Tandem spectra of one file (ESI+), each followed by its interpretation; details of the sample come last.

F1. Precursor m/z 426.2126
409.188, 64
391.176, 90 "C21H27O7+ (H2O + NH3 lost)"
377.160, 100 "C20H25O7+ (CH7NO lost)"
373.164, 38 "C21H25O6+ (2 H2O + NH3 lost)"
363.181, 44 "C20H27O6+ (CH5NO2 lost)"
359.187, 32
359.149, 83 "C20H23O6+ (CH9NO2 lost)"
349.165, 50 "C19H25O6+ (C2H7NO2 lost)"
345.171, 48 "C20H25O5+ (CH7NO3 lost)"
341.139, 30 "C20H21O5+ (CH11NO3 lost)"
331.155, 96 "C19H23O5+ (C2H9NO3 lost)"
317.139, 45 "C18H21O5+"
313.144, 55 "C19H21O4+"
303.160, 37 "C18H23O4+"
299.165, 31 "C19H23O3+"
299.128, 56 "C18H19O4+"
289.144, 31 "C17H21O4+"
285.149, 49 "C18H21O3+"
271.133, 43
253.124, 35
243.139, 30 "C16H19O2+"
229.123, 39 "C15H17O2+"
Identity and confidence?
Likely formula C21H28O8 ([M+NH4]+, ion C21H32NO8+). Observed at 471 s.

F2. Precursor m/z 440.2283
423.209, 57
405.192, 100 "C22H29O7+ (H2O + NH3 lost)"
391.176, 80 "C21H27O7+ (CH7NO lost)"
391.138, 41
387.180, 44 "C22H27O6+ (2 H2O + NH3 lost)"
377.197, 39 "C21H29O6+ (CH5NO2 lost)"
373.165, 71 "C21H25O6+ (CH9NO2 lost)"
363.181, 35 "C20H27O6+ (C2H7NO2 lost)"
359.186, 46 "C21H27O5+ (CH7NO3 lost)"
359.149, 32 "C20H23O6+ (C2H11NO2 lost)"
355.154, 37 "C21H23O5+ (CH11NO3 lost)"
345.171, 79 "C20H25O5+ (C2H9NO3 lost)"
345.133, 42 "C19H21O6+ (C3H13NO2 lost)"
331.155, 48 "C19H23O5+"
327.160, 69 "C20H23O4+"
317.176, 36 "C19H25O4+"
313.144, 64 "C19H21O4+"
299.165, 42 "C19H23O3+"
299.128, 32
285.149, 50
267.138, 32
229.144, 63 "C12H21O4+"
Best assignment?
Likely formula C22H30O8 ([M+NH4]+, ion C22H34NO8+). Observed at 471 s.

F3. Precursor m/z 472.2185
437.174, 79
423.161, 86
405.193, 64
405.154, 83 "C21H25O8+ (CH9NO2 lost)"
387.184, 51
377.160, 100 "C20H25O7+ (C2H9NO3 lost)"
363.145, 69 "C19H23O7+"
359.149, 59 "C20H23O6+"
345.171, 48 "C20H25O5+"
345.134, 97 "C19H21O6+"
331.155, 58 "C19H23O5+"
327.123, 49 "C19H19O5+"
317.139, 76
303.123, 57
299.128, 57
285.113, 66
271.133, 47
257.118, 56 "C16H17O3+"
243.102, 49 "C15H15O3+"
229.124, 49
135.081, 50 "C9H11O+"
109.065, 54 "C7H9O+"
What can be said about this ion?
Likely formula C22H30O10 ([M+NH4]+, ion C22H34NO10+). Observed at 473 s.

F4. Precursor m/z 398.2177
381.192, 66 "C20H29O7+ (NH3 lost)"
381.153, 37
363.181, 100 "C20H27O6+ (H2O + NH3 lost)"
349.166, 90 "C19H25O6+ (CH7NO lost)"
349.128, 46
345.171, 40 "C20H25O5+ (2 H2O + NH3 lost)"
335.186, 36 "C19H27O5+ (CH5NO2 lost)"
331.155, 72 "C19H23O5+ (CH9NO2 lost)"
321.171, 58 "C18H25O5+ (C2H7NO2 lost)"
317.176, 39 "C19H25O4+ (CH7NO3 lost)"
317.139, 42 "C18H21O5+ (C2H11NO2 lost)"
313.144, 36 "C19H21O4+ (CH11NO3 lost)"
303.160, 88 "C18H23O4+ (C2H9NO3 lost)"
303.123, 48 "C17H19O5+ (C3H13NO2 lost)"
289.144, 57 "C17H21O4+"
285.149, 56 "C18H21O3+"
271.133, 61 "C17H19O3+"
257.154, 40 "C17H21O2+"
243.139, 60
243.102, 36
229.123, 41
225.128, 49
What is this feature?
Likely formula C20H28O7 ([M+NH4]+, ion C20H32NO7+). Observed at 474 s.

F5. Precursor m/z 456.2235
439.198, 43
421.182, 83
407.171, 81 "C21H27O8+ (CH7NO lost)"
389.160, 100 "C21H25O7+ (CH9NO2 lost)"
379.178, 46
375.144, 42 "C20H23O7+ (C2H11NO2 lost)"
371.149, 41 "C21H23O6+ (CH11NO3 lost)"
361.165, 83 "C20H25O6+ (C2H9NO3 lost)"
357.134, 49 "C20H21O6+ (C2H13NO3 lost)"
347.150, 56 "C19H23O6+"
343.155, 67 "C20H23O5+"
329.139, 73 "C19H21O5+"
315.123, 42
311.128, 47 "C19H19O4+"
301.144, 60
287.128, 43
283.133, 48
269.118, 47
241.124, 44
203.107, 41 "C13H15O2+"
131.071, 53 "C6H11O3+"
109.065, 41 "C7H9O+"
What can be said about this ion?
Composition C22H34NO9+; not identified further. Observed at 475 s.

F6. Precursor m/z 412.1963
395.170, 14 "C20H27O8+ (NH3 lost)"
377.198, 15
377.159, 15 "C20H25O7+ (H2O + NH3 lost)"
363.182, 10
363.144, 19 "C19H23O7+ (CH7NO lost)"
359.187, 12
345.171, 25
345.133, 14 "C19H21O6+ (CH9NO2 lost)"
335.150, 11 "C18H23O6+ (C2H7NO2 lost)"
327.160, 13
317.176, 13 "C19H25O4+ (CH5NO4 lost)"
317.139, 17 "C18H21O5+ (C2H9NO3 lost)"
303.160, 9 "C18H23O4+"
303.123, 12 "C17H19O5+"
299.165, 18 "C19H23O3+"
299.129, 9 "C18H19O4+"
289.144, 9 "C17H21O4+"
285.149, 9 "C18H21O3+"
285.113, 11 "C17H17O4+"
257.118, 11
229.123, 9 "C15H17O2+"
145.086, 100 "C7H13O3+"
What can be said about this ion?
Likely formula C20H26O8 ([M+NH4]+, ion C20H30NO8+). Observed at 476 s.

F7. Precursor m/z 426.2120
409.186, 75 "C21H29O8+ (NH3 lost)"
394.227, 39
391.214, 37
391.175, 97 "C21H27O7+ (H2O + NH3 lost)"
377.160, 99 "C20H25O7+ (CH7NO lost)"
363.181, 47 "C20H27O6+ (CH5NO2 lost)"
359.187, 37
359.149, 78 "C20H23O6+ (CH9NO2 lost)"
349.165, 56 "C19H25O6+ (C2H7NO2 lost)"
345.171, 49 "C20H25O5+ (CH7NO3 lost)"
345.133, 39 "C19H21O6+ (C2H11NO2 lost)"
331.155, 100 "C19H23O5+ (C2H9NO3 lost)"
317.139, 60 "C18H21O5+"
313.144, 59 "C19H21O4+"
303.160, 42 "C18H23O4+"
299.128, 55 "C18H19O4+"
285.149, 48 "C18H21O3+"
271.133, 57
257.118, 38
253.124, 40
243.138, 36 "C16H19O2+"
229.123, 40 "C15H17O2+"
What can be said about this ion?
Likely formula C21H28O8 ([M+NH4]+, ion C21H32NO8+). Observed at 478 s.

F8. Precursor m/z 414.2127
397.187, 21 "C20H29O8+ (NH3 lost)"
379.176, 45 "C20H27O7+ (H2O + NH3 lost)"
365.160, 47 "C19H25O7+ (CH7NO lost)"
347.187, 27
347.150, 46 "C19H23O6+ (CH9NO2 lost)"
337.166, 21 "C18H25O6+ (C2H7NO2 lost)"
333.171, 22 "C19H25O5+ (CH7NO3 lost)"
333.134, 22 "C18H21O6+ (C2H11NO2 lost)"
319.155, 44 "C18H23O5+ (C2H9NO3 lost)"
315.123, 23 "C18H19O5+ (C2H13NO3 lost)"
305.139, 25 "C17H21O5+"
301.144, 28 "C18H21O4+"
287.165, 20 "C18H23O3+"
287.129, 42 "C17H19O4+"
273.149, 20 "C17H21O3+"
259.134, 28
245.118, 21
241.123, 23
231.102, 20
227.107, 19 "C15H15O2+"
181.123, 100 "C11H17O2+"
163.112, 23 "C11H15O+"
Identity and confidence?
Likely formula C20H28O8 ([M+NH4]+, ion C20H32NO8+). Observed at 478 s.

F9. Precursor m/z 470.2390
435.206, 38
421.194, 38
417.189, 25
403.176, 49 "C22H27O7+ (CH9NO2 lost)"
385.163, 27
375.181, 38 "C21H27O6+ (C2H9NO3 lost)"
371.149, 25 "C21H23O6+ (C2H13NO3 lost)"
361.165, 27 "C20H25O6+"
357.171, 33 "C21H25O5+"
343.155, 45 "C20H23O5+"
325.144, 32 "C20H21O4+"
315.160, 26
301.144, 28
297.149, 29
283.133, 24
279.122, 100 "C15H19O5+"
255.139, 24 "C17H19O2+"
195.102, 29 "C11H15O3+"
135.080, 26 "C9H11O+"
123.081, 25 "C8H11O+"
119.086, 25 "C9H11+"
109.065, 25 "C7H9O+"
What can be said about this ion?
Likely formula C23H32O9 ([M+NH4]+, ion C23H36NO9+). Observed at 479 s.

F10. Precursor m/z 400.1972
383.170, 45 "C19H27O8+ (NH3 lost)"
365.197, 76
365.159, 65 "C19H25O7+ (H2O + NH3 lost)"
351.182, 49
351.144, 100 "C18H23O7+ (CH7NO lost)"
347.186, 44
333.170, 68
333.134, 73 "C18H21O6+ (CH9NO2 lost)"
323.149, 52 "C17H23O6+ (C2H7NO2 lost)"
319.118, 54 "C17H19O6+ (C2H11NO2 lost)"
315.160, 47
305.139, 89 "C17H21O5+ (C2H9NO3 lost)"
291.123, 65 "C16H19O5+"
273.113, 69 "C16H17O4+"
259.134, 45 "C16H19O3+"
245.118, 75
231.102, 50
213.092, 45 "C14H13O2+"
145.023, 44
125.096, 48 "C8H13O+"
121.065, 55 "C8H9O+"
109.065, 83 "C7H9O+"
Identity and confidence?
Composition C19H30NO8+; not identified further. Observed at 480 s.

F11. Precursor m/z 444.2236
409.185, 70
395.172, 86
377.160, 100 "C20H25O7+ (CH9NO2 lost)"
363.146, 54
359.149, 41 "C20H23O6+ (CH11NO3 lost)"
349.165, 77 "C19H25O6+ (C2H9NO3 lost)"
345.134, 61 "C19H21O6+ (C2H13NO3 lost)"
335.149, 57 "C18H23O6+"
331.155, 52 "C19H23O5+"
317.139, 81 "C18H21O5+"
303.124, 48
299.128, 52 "C18H19O4+"
289.144, 50
285.113, 46
275.128, 42
271.133, 52
257.118, 54
243.102, 41 "C15H15O3+"
229.123, 50 "C15H17O2+"
215.107, 42 "C14H15O2+"
119.086, 39 "C9H11+"
109.065, 45 "C7H9O+"
Annotation?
Likely formula C21H30O9 ([M+NH4]+, ion C21H34NO9+). Observed at 481 s.

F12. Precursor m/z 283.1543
283.153, 10 "precursor"
265.143, 8 "C15H21O4+ (H2O lost)"
251.128, 17 "C14H19O4+ (CH4O lost)"
233.118, 40 "C14H17O3+ (CH6O2 lost)"
223.132, 14 "C13H19O3+ (C2H4O2 lost)"
215.107, 17 "C14H15O2+ (CH8O3 lost)"
209.117, 22 "C12H17O3+ (C3H6O2 lost)"
205.123, 16 "C13H17O2+ (C2H6O3 lost)"
191.107, 35 "C12H15O2+ (C3H8O3 lost)"
191.071, 7
187.112, 9 "C13H15O+ (C2H8O4 lost)"
177.091, 12 "C11H13O2+"
173.096, 9 "C12H13O+"
165.091, 100 "C10H13O2+"
163.112, 9 "C11H15O+"
149.096, 15 "C10H13O+"
145.101, 9 "C11H13+"
137.096, 9 "C9H13O+"
135.081, 20 "C9H11O+"
131.086, 8 "C10H11+"
109.065, 36 "C7H9O+"
107.086, 8 "C8H11+"
Identity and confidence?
Composition C15H23O5+; not identified further. Observed at 482 s.

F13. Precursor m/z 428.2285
393.193, 44 "C21H29O7+ (H2O + NH3 lost)"
379.177, 40 "C20H27O7+ (CH7NO lost)"
379.138, 25
375.181, 21 "C21H27O6+ (2 H2O + NH3 lost)"
361.166, 51 "C20H25O6+ (CH9NO2 lost)"
354.280, 23
347.150, 21 "C19H23O6+ (C2H11NO2 lost)"
343.155, 26 "C20H23O5+ (CH11NO3 lost)"
333.171, 37 "C19H25O5+ (C2H9NO3 lost)"
329.139, 25 "C19H21O5+ (C2H13NO3 lost)"
319.155, 24 "C18H23O5+"
315.160, 38 "C19H23O4+"
301.145, 39 "C18H21O4+"
287.165, 21 "C18H23O3+"
283.134, 28 "C18H19O3+"
273.149, 25
273.113, 21
255.139, 29
241.123, 21
227.108, 21 "C15H15O2+"
115.076, 100 "C6H11O2+"
97.065, 33 "C6H9O+"
Which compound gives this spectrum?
Likely formula C21H30O8 ([M+NH4]+, ion C21H34NO8+). Observed at 483 s.

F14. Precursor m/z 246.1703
229.144, 15 "C12H21O4+ (NH3 lost)"
215.128, 100 "C11H19O4+ (CH5N lost)"
211.133, 10 "C12H19O3+ (H2O + NH3 lost)"
197.117, 13 "C11H17O3+ (CH7NO lost)"
183.138, 2
179.107, 21 "C11H15O2+ (CH9NO2 lost)"
169.123, 3
161.096, 9 "C11H13O+ (CH11NO3 lost)"
151.112, 25 "C10H15O+ (C2H9NO3 lost)"
133.101, 36 "C10H13+"
123.117, 2
109.101, 7 "C8H13+"
107.086, 3
105.070, 2
91.054, 4 "C7H7+"
What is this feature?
Composition C12H24NO4+; not identified further. Observed at 484 s.

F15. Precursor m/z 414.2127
397.188, 45
379.176, 100 "C20H27O7+ (H2O + NH3 lost)"
365.161, 97 "C19H25O7+ (CH7NO lost)"
361.203, 48
347.187, 60
347.150, 92 "C19H23O6+ (CH9NO2 lost)"
337.166, 43 "C18H25O6+ (C2H7NO2 lost)"
333.171, 40 "C19H25O5+ (CH7NO3 lost)"
333.134, 44 "C18H21O6+ (C2H11NO2 lost)"
329.176, 49
319.155, 85 "C18H23O5+ (C2H9NO3 lost)"
315.123, 53 "C18H19O5+ (C2H13NO3 lost)"
305.139, 63 "C17H21O5+"
301.145, 56 "C18H21O4+"
287.129, 79 "C17H19O4+"
273.149, 43 "C17H21O3+"
273.113, 54
269.118, 40 "C17H17O3+"
259.134, 62
245.118, 47
241.123, 43
227.108, 46 "C15H15O2+"
Annotation?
Composition C20H32NO8+; not identified further. Observed at 484 s.

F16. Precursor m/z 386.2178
351.181, 25 "C19H27O6+ (H2O + NH3 lost)"
337.165, 23 "C18H25O6+ (CH7NO lost)"
337.128, 24
319.155, 25 "C18H23O5+ (CH9NO2 lost)"
319.115, 19
309.134, 18 "C16H21O6+ (C3H11NO lost)"
291.159, 20 "C17H23O4+ (C2H9NO3 lost)"
291.123, 19 "C16H19O5+ (C3H13NO2 lost)"
277.107, 17
273.149, 18 "C17H21O3+"
259.133, 18 "C16H19O3+"
253.144, 13 "C14H21O4+"
231.102, 17
224.165, 100 "C13H22NO2+"
221.117, 26 "C13H17O3+"
206.154, 70 "C13H20NO+"
205.122, 14 "C13H17O2+"
203.107, 19 "C13H15O2+"
181.086, 24 "C10H13O3+"
179.107, 21 "C11H15O2+"
135.081, 15 "C9H11O+"
134.081, 14
What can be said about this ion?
Composition C19H32NO7+; not identified further. Observed at 485 s.

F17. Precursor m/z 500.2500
482.310, 83
465.218, 56
451.209, 56
447.200, 49
433.189, 80
415.174, 67
401.159, 51
387.183, 55
373.166, 72 "C21H25O6+"
355.156, 53
327.161, 52
313.145, 70
167.071, 50 "C9H11O3+"
135.081, 49 "C9H11O+"
123.081, 49 "C8H11O+"
119.086, 57 "C9H11+"
117.091, 100 "C6H13O2+"
109.065, 74 "C7H9O+"
107.086, 55 "C8H11+"
99.044, 60 "C5H7O2+"
95.049, 57 "C6H7O+"
83.049, 53 "C5H7O+"
Which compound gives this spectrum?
Likely formula C24H34O10 ([M+NH4]+, ion C24H38NO10+). Observed at 486 s.

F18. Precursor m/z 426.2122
409.185, 42 "C21H29O8+ (NH3 lost)"
391.177, 51 "C21H27O7+ (H2O + NH3 lost)"
377.161, 57 "C20H25O7+ (CH7NO lost)"
363.182, 24
359.188, 24
359.150, 49 "C20H23O6+ (CH9NO2 lost)"
349.167, 31
345.171, 23 "C20H25O5+ (CH7NO3 lost)"
331.155, 55 "C19H23O5+ (C2H9NO3 lost)"
317.140, 30 "C18H21O5+"
313.145, 34 "C19H21O4+"
303.161, 23
299.129, 37
289.145, 22 "C17H21O4+"
285.150, 27 "C18H21O3+"
271.134, 33
257.118, 23
253.124, 24
243.139, 22 "C16H19O2+"
229.123, 20 "C15H17O2+"
211.113, 20 "C15H15O+"
101.060, 100 "C5H9O2+"
What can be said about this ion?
Likely formula C21H28O8 ([M+NH4]+, ion C21H32NO8+). Observed at 486 s.

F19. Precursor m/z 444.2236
409.185, 73
395.171, 100 "C20H27O8+ (CH7NO lost)"
377.160, 99 "C20H25O7+ (CH9NO2 lost)"
367.176, 44 "C19H27O7+ (C2H7NO2 lost)"
363.145, 52 "C19H23O7+ (C2H11NO2 lost)"
359.149, 42 "C20H23O6+ (CH11NO3 lost)"
349.165, 87 "C19H25O6+ (C2H9NO3 lost)"
345.134, 64 "C19H21O6+ (C2H13NO3 lost)"
335.149, 64 "C18H23O6+"
331.155, 62 "C19H23O5+"
317.139, 88 "C18H21O5+"
303.123, 55
299.128, 49 "C18H19O4+"
289.144, 57
285.113, 50
275.128, 58
271.133, 63
257.118, 61
229.123, 62 "C15H17O2+"
215.107, 42 "C14H15O2+"
191.107, 42 "C12H15O2+"
173.096, 46 "C12H13O+"
Which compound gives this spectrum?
Likely formula C21H30O9 ([M+NH4]+, ion C21H34NO9+). Observed at 487 s.

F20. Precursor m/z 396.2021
336.181, 89 "C18H26NO5+ (C2H4O2 lost)"
294.170, 39 "C16H24NO4+"
277.144, 19 "C16H21O4+"
276.160, 100 "C16H22NO3+"
262.144, 80 "C15H20NO3+"
245.117, 28 "C15H17O3+"
244.133, 16 "C15H18NO2+"
234.149, 30 "C14H20NO2+"
217.123, 37 "C14H17O2+"
205.122, 20 "C13H17O2+"
202.123, 26 "C13H16NO+"
201.091, 48 "C13H13O2+"
185.096, 24 "C13H13O+"
182.081, 22 "C9H12NO3+"
173.096, 26 "C12H13O+"
157.101, 29 "C12H13+"
155.107, 23 "C9H15O2+"
145.101, 51 "C11H13+"
140.071, 24 "C7H10NO2+"
122.060, 20 "C7H8NO+"
95.086, 82 "C7H11+"
80.050, 30 "C5H6N+"
What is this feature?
Composition C20H30NO7+; not identified further. Class: Carboxylic acids and derivatives. Observed at 487 s.

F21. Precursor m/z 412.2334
395.170, 37
377.197, 83 "C21H29O6+ (H2O + NH3 lost)"
377.158, 32
363.181, 40 "C20H27O6+ (CH7NO lost)"
363.144, 55
359.186, 48 "C21H27O5+ (2 H2O + NH3 lost)"
345.171, 100 "C20H25O5+ (CH9NO2 lost)"
345.133, 32
327.160, 37 "C20H23O4+ (CH11NO3 lost)"
317.175, 42 "C19H25O4+ (C2H9NO3 lost)"
317.139, 47 "C18H21O5+ (C3H13NO2 lost)"
303.160, 38 "C18H23O4+"
303.123, 33
299.165, 41 "C19H23O3+"
287.129, 36
285.149, 59 "C18H21O3+"
285.113, 31
257.118, 31
179.107, 67 "C11H15O2+"
173.096, 34 "C12H13O+"
159.081, 30 "C11H11O+"
95.049, 31 "C6H7O+"
Identity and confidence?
Likely formula C21H30O7 ([M+NH4]+, ion C21H34NO7+). Observed at 490 s.

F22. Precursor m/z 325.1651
325.166, 53 "precursor"
293.138, 37 "C16H21O5+ (CH4O lost)"
275.129, 26 "C16H19O4+ (CH6O2 lost)"
265.144, 80 "C15H21O4+ (C2H4O2 lost)"
261.113, 21 "C15H17O4+ (C2H8O2 lost)"
247.133, 27 "C15H19O3+ (C2H6O3 lost)"
233.118, 100 "C14H17O3+ (C3H8O3 lost)"
229.123, 17 "C15H17O2+ (C2H8O4 lost)"
215.107, 36 "C14H15O2+"
205.123, 60 "C13H17O2+"
191.107, 23 "C12H15O2+"
187.112, 34 "C13H15O+"
173.096, 24 "C12H13O+"
159.117, 18 "C12H15+"
158.126, 43
157.123, 34 "C9H17O2+"
137.060, 27 "C8H9O2+"
123.081, 18 "C8H11O+"
119.086, 18 "C9H11+"
109.065, 17 "C7H9O+"
97.065, 21 "C6H9O+"
83.049, 24 "C5H7O+"
Identity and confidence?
Likely formula C17H24O6 ([M+H]+, ion C17H25O6+). Observed at 490 s.

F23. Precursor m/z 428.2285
393.192, 83 "C21H29O7+ (H2O + NH3 lost)"
379.177, 95 "C20H27O7+ (CH7NO lost)"
379.138, 43
361.166, 100 "C20H25O6+ (CH9NO2 lost)"
347.150, 43 "C19H23O6+ (C2H11NO2 lost)"
343.155, 50 "C20H23O5+ (CH11NO3 lost)"
333.171, 85 "C19H25O5+ (C2H9NO3 lost)"
333.134, 39 "C18H21O6+ (C3H13NO2 lost)"
329.139, 47 "C19H21O5+ (C2H13NO3 lost)"
319.155, 53 "C18H23O5+"
315.160, 71 "C19H23O4+"
301.145, 80 "C18H21O4+"
287.165, 40 "C18H23O3+"
283.134, 45 "C18H19O3+"
273.149, 45
255.139, 45
241.123, 38
187.112, 38 "C13H15O+"
119.086, 39 "C9H11+"
115.076, 51 "C6H11O2+"
109.065, 40 "C7H9O+"
107.086, 41 "C8H11+"
Annotation?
Likely formula C21H30O8 ([M+NH4]+, ion C21H34NO8+). Observed at 492 s.

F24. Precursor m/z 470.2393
435.204, 87
421.193, 77
403.176, 100 "C22H27O7+ (CH9NO2 lost)"
385.162, 49
375.182, 79 "C21H27O6+ (C2H9NO3 lost)"
371.149, 46 "C21H23O6+ (C2H13NO3 lost)"
361.166, 53 "C20H25O6+"
357.171, 69 "C21H25O5+"
343.155, 76 "C20H23O5+"
329.139, 50
325.145, 54 "C20H21O4+"
315.160, 59
315.124, 45
311.128, 46
301.145, 49
297.149, 48
283.134, 56
229.123, 47 "C15H17O2+"
175.073, 51
135.081, 50 "C9H11O+"
109.065, 46 "C7H9O+"
107.086, 48 "C8H11+"
Annotation?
Composition C23H36NO9+; not identified further. Observed at 493 s.

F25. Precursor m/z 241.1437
241.143, 50 "precursor"
223.133, 35 "C13H19O3+ (H2O lost)"
209.118, 28 "C12H17O3+ (CH4O lost)"
205.123, 44 "C13H17O2+ (2 H2O lost)"
191.107, 31 "C12H15O2+ (CH6O2 lost)"
181.123, 42 "C11H17O2+ (C2H4O2 lost)"
177.128, 21 "C12H17O+ (CH2O2 + H2O lost)"
165.091, 16 "C10H13O2+ (C3H8O2 lost)"
163.112, 71 "C11H15O+ (C2H6O3 lost)"
149.096, 28 "C10H13O+ (C3H8O3 lost)"
145.101, 26 "C11H13+ (C2H8O4 lost)"
135.117, 80 "C10H15+"
125.096, 34 "C8H13O+"
123.081, 30 "C8H11O+"
121.101, 100 "C9H13+"
121.065, 16 "C8H9O+"
119.086, 18 "C9H11+"
109.101, 19 "C8H13+"
107.086, 41 "C8H11+"
95.086, 17 "C7H11+"
93.070, 24 "C7H9+"
83.049, 16 "C5H7O+"
Identity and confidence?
Likely formula C13H20O4 ([M+H]+, ion C13H21O4+). Observed at 493 s.

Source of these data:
Mass spectrometer: Q Exactive
Study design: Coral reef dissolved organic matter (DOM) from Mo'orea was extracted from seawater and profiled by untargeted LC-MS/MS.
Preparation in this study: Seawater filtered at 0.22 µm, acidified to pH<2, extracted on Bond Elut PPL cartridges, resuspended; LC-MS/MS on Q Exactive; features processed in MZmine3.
Run type: standard
Method: Q Exactive LC-MS/MS, PPL extract
Title: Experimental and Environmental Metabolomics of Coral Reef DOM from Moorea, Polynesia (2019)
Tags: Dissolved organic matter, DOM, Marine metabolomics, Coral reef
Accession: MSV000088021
